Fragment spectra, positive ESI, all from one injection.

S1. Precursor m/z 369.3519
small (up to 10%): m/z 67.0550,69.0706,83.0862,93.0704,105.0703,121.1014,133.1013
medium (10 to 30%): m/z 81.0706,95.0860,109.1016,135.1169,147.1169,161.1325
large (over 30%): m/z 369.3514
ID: Ion formula C27H45+; adduct and structure open. Class: Steroids and steroid derivatives. Retention time: 0.6 min.
Assigned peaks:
- 67.0550 C5H7+
- 69.0706 C5H9+
- 81.0706 C6H9+
- 83.0862 C6H11+
- 93.0704 C7H9+
- 95.0860 C7H11+
- 105.0703 C8H9+
- 109.1016 C8H13+
- 121.1014 C9H13+
- 133.1013 C10H13+
- 135.1169 C10H15+
- 147.1169 C11H15+
- 161.1325 C12H17+
- 369.3514 C27H45+ precursor
Ranked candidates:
- Cholestan-3-One, CC(C)CCCC(C)C1CCC2C3CCC4CC(=O)CCC4(C)C3CCC12C as [M+H-H2O]+, p=18%
- 5-beta-cholestan-3-beta,6-beta-diol, CC(C)CCCC(C)C1CCC2C3CC(O)C4CC(O)CCC4(C)C3CCC12C as [M+H-2H2O]+, p=7%
- 5beta-cholestane-3alpha,7alpha-diol, CC(C)CCCC(C)C1CCC2C3C(O)CC4CC(O)CCC4(C)C3CCC12C as [M+H-2H2O]+, p=6%
- 5alpha-Hydroxycholesterol, CC(C)CCCC(C)C1CCC2C3CCC4(O)CC(O)CCC4(C)C3CCC12C as [M+H-2H2O]+, p=6%
- CC(C)CCCC(C)C1CCC2C3CCC4CC(O)CC(O)C4(C)C3CCC12C as [M+H-2H2O]+, p=5%
- something else, p=58%

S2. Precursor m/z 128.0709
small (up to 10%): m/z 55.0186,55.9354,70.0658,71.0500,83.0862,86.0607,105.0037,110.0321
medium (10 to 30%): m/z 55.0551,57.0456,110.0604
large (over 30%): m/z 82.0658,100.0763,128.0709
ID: Ion formula C6H10NO2+; adduct and structure open. Class: Carboxylic acids and derivatives. Retention time: 0.6 min.
Assigned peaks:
- 55.0186 C3H3O+ (C3H7NO lost)
- 55.0551 C4H7+ (C2H3NO2 lost)
- 70.0658 C4H8N+ (C2H2O2 lost)
- 71.0500 C4H7O+ (C2H3NO lost)
- 82.0658 C5H8N+ (CH2O2 lost)
- 86.0607 C4H8NO+ (C2H2O lost)
- 100.0763 C5H10NO+ (CO lost)
- 110.0604 C6H8NO+ (H2O lost)
- 128.0709 C6H10NO2+ precursor

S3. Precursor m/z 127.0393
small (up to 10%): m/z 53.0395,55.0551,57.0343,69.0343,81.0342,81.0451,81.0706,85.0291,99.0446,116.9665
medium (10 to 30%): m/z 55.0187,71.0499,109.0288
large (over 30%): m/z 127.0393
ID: Ion formula C6H7O3+; adduct and structure open. Retention time: 0.7 min.
Assigned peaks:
- 53.0395 C4H5+ (C2H2O3 lost)
- 55.0187 C3H3O+ (C3H4O2 lost)
- 55.0551 C4H7+ (C2O3 lost)
- 57.0343 C3H5O+ (C3H2O2 lost)
- 69.0343 C4H5O+ (C2H2O2 lost)
- 71.0499 C4H7O+ (C2O2 lost)
- 81.0342 C5H5O+ (CH2O2 lost)
- 85.0291 C4H5O2+ (C2H2O lost)
- 99.0446 C5H7O2+ (CO lost)
- 109.0288 C6H5O2+ (H2O lost)
- 127.0393 C6H7O3+ precursor

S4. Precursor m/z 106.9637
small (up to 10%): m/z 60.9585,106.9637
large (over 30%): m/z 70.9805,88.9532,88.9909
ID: No confident match or formula. Retention time: 0.7 min.

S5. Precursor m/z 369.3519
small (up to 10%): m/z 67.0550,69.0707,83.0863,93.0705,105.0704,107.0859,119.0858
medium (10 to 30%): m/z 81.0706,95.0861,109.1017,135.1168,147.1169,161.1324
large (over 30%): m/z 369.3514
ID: Ion formula C27H45+; adduct and structure open. Class: Steroids and steroid derivatives. Retention time: 0.8 min.
Assigned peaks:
- 67.0550 C5H7+
- 69.0707 C5H9+
- 81.0706 C6H9+
- 83.0863 C6H11+
- 93.0705 C7H9+
- 95.0861 C7H11+
- 105.0704 C8H9+
- 107.0859 C8H11+
- 109.1017 C8H13+
- 119.0858 C9H11+
- 135.1168 C10H15+
- 147.1169 C11H15+
- 161.1324 C12H17+
- 369.3514 C27H45+ precursor
Ranked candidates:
- Cholestan-3-One, CC(C)CCCC(C)C1CCC2C3CCC4CC(=O)CCC4(C)C3CCC12C as [M+H-H2O]+, p=18%
- 5-beta-cholestan-3-beta,6-beta-diol, CC(C)CCCC(C)C1CCC2C3CC(O)C4CC(O)CCC4(C)C3CCC12C as [M+H-2H2O]+, p=7%
- 5beta-cholestane-3alpha,7alpha-diol, CC(C)CCCC(C)C1CCC2C3C(O)CC4CC(O)CCC4(C)C3CCC12C as [M+H-2H2O]+, p=6%
- 5alpha-Hydroxycholesterol, CC(C)CCCC(C)C1CCC2C3CCC4(O)CC(O)CCC4(C)C3CCC12C as [M+H-2H2O]+, p=6%
- CC(C)CCCC(C)C1CCC2C3CCC4CC(O)CC(O)C4(C)C3CCC12C as [M+H-2H2O]+, p=5%
- something else, p=58%

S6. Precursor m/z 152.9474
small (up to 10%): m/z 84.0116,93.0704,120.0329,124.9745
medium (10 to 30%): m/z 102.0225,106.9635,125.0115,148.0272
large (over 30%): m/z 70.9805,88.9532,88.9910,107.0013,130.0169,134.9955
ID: Unknown. Retention time: 0.8 min.

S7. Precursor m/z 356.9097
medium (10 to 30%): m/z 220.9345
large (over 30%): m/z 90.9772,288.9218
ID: Not annotated. Retention time: 0.8 min.

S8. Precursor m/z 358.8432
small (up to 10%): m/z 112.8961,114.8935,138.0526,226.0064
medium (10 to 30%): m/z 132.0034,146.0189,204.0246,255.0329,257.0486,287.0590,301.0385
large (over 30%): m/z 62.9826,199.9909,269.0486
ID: No confident match or formula. Retention time: 0.8 min.

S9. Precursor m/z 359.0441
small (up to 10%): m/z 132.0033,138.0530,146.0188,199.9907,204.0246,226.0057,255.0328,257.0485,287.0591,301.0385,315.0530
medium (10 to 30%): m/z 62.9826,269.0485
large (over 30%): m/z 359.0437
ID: Unassigned. Retention time: 0.8 min.

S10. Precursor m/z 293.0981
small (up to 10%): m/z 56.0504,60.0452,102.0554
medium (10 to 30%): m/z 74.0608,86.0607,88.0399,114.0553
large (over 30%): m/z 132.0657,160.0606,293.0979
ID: EDTA, C10H16N2O8, [M+H]+, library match (level 2). SMILES O=C(O)CN(CCN(CC(=O)O)CC(=O)O)CC(=O)O. Belongs to Carboxylic acids and derivatives. Retention time: 0.8 min.
Assigned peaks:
- 56.0504 C3H6N+
- 60.0452 C2H6NO+
- 74.0608 C3H8NO+
- 86.0607 C4H8NO+
- 88.0399 C3H6NO2+
- 102.0554 C4H8NO2+ (C6H9NO6 lost)
- 114.0553 C5H8NO2+ (C5H9NO6 lost)
- 132.0657 C5H10NO3+ (C5H7NO5 lost)
- 160.0606 C6H10NO4+ (C4H7NO4 lost)
- 293.0979 C10H17N2O8+ precursor

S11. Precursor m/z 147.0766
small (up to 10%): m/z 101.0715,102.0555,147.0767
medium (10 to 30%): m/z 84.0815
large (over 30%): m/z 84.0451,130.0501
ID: Glutamine, C5H10N2O3, [M+H]+, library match (level 2). SMILES N=C(O)CCC(N)C(=O)O. Belongs to Organic acids and derivatives > Carboxylic acids and derivatives. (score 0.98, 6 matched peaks). Retention time: 0.9 min.
Assigned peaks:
- 84.0451 C4H6NO+ (CH5NO2 lost)
- 101.0715 C4H9N2O+ (CH2O2 lost)
- 102.0555 C4H8NO2+ (CH3NO lost)
- 130.0501 C5H8NO3+ (NH3 lost)
- 147.0767 C5H11N2O3+ precursor

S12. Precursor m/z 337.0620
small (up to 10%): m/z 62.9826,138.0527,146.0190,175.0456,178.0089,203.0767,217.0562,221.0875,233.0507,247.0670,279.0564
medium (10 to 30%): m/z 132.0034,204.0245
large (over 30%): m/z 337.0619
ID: Unknown. Retention time: 0.9 min.

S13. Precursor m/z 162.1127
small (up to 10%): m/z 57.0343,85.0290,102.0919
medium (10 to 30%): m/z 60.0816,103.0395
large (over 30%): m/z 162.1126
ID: Ion formula C7H16NO3+; adduct and structure open. Retention time: 0.9 min.
Assigned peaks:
- 57.0343 C3H5O+ (C4H11NO2 lost)
- 60.0816 C3H10N+ (C4H6O3 lost)
- 85.0290 C4H5O2+ (C3H11NO lost)
- 102.0919 C5H12NO+ (C2H4O2 lost)
- 103.0395 C4H7O3+ (C3H9N lost)
- 162.1126 C7H16NO3+ precursor

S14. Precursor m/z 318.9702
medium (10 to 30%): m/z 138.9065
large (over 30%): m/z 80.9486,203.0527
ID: Unknown. Retention time: 0.9 min.

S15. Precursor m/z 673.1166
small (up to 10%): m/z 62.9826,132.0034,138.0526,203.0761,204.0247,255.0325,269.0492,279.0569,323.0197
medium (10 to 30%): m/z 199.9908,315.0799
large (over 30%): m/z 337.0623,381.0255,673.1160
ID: No confident match or formula. Retention time: 0.9 min.

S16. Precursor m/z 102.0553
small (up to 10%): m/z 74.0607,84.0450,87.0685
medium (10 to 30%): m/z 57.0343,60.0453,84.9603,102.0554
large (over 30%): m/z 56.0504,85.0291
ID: Ion formula C4H8NO2+; adduct and structure open. May be an in-source fragment. Retention time: 0.9 min.
Assigned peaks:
- 56.0504 C3H6N+ (CH2O2 lost)
- 57.0343 C3H5O+ (CH3NO lost)
- 60.0453 C2H6NO+ (C2H2O lost)
- 74.0607 C3H8NO+ (CO lost)
- 84.0450 C4H6NO+ (H2O lost)
- 85.0291 C4H5O2+ (NH3 lost)
- 102.0554 C4H8NO2+ precursor

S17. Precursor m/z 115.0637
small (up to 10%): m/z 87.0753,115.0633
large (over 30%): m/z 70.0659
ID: No annotation. Retention time: 0.9 min.

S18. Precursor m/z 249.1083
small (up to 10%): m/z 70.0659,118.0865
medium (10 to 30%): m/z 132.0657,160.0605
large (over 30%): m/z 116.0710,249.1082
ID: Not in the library, but it fragments like EDTA (O=C(O)CN(CCN(CC(=O)O)CC(=O)O)CC(=O)O) offset by -43.9898 = -CO2. That gives C9H16N2O6 ([M+H]+). The scaffold is a hypothesis. Retention time: 0.9 min.
Assigned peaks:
- 70.0659 C4H8N+ (C5H9NO6 lost)
- 116.0710 C5H10NO2+ (C4H7NO4 lost)
- 132.0657 C5H10NO3+ (C4H7NO3 lost)
- 160.0605 C6H10NO4+ (C3H7NO2 lost)
- 249.1082 C9H17N2O6+ precursor

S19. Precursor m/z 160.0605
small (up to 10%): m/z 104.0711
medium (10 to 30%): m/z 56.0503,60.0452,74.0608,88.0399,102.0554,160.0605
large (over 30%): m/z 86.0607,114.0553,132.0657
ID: Ion formula C6H10NO4+; adduct and structure open. Class: Carboxylic acids and derivatives. May be an in-source fragment. Retention time: 0.9 min.
Assigned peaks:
- 56.0503 C3H6N+ (C3H4O4 lost)
- 60.0452 C2H6NO+ (C4H4O3 lost)
- 74.0608 C3H8NO+ (C3H2O3 lost)
- 86.0607 C4H8NO+ (C2H2O3 lost)
- 88.0399 C3H6NO2+ (C3H4O2 lost)
- 102.0554 C4H8NO2+ (C2H2O2 lost)
- 104.0711 C4H10NO2+ (C2O2 lost)
- 114.0553 C5H8NO2+ (CH2O2 lost)
- 132.0657 C5H10NO3+ (CO lost)
- 160.0605 C6H10NO4+ precursor

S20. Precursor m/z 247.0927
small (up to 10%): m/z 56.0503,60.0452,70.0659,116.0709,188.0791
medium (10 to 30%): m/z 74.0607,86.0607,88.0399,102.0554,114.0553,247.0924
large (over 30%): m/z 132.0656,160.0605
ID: Ion formula C9H15N2O6+; adduct and structure open. Class: Carboxylic acids and derivatives. Retention time: 0.9 min.
Assigned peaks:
- 56.0503 C3H6N+ (C6H9NO6 lost)
- 60.0452 C2H6NO+ (C7H9NO5 lost)
- 70.0659 C4H8N+ (C5H7NO6 lost)
- 74.0607 C3H8NO+ (C6H7NO5 lost)
- 86.0607 C4H8NO+ (C5H7NO5 lost)
- 88.0399 C3H6NO2+ (C6H9NO4 lost)
- 102.0554 C4H8NO2+ (C5H7NO4 lost)
- 114.0553 C5H8NO2+ (C4H7NO4 lost)
- 116.0709 C5H10NO2+ (C4H5NO4 lost)
- 132.0656 C5H10NO3+ (C4H5NO3 lost)
- 160.0605 C6H10NO4+ (C3H5NO2 lost)
- 247.0924 C9H15N2O6+ precursor
Ranked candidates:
- O=C(O)CN(CO)CCN(CC(=O)O)CC(=O)O as [M+H-H2O]+, p=17%
- C=[N+](CCN(CC(=O)O)CC(=O)O)CC(=O)O as [M]+, p=6%
- something else, p=77%

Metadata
Organism: Homo sapiens
Study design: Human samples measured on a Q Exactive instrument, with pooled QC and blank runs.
Sample: method: Q Exactive
Project: data grenoble-08-06-2020-blabla
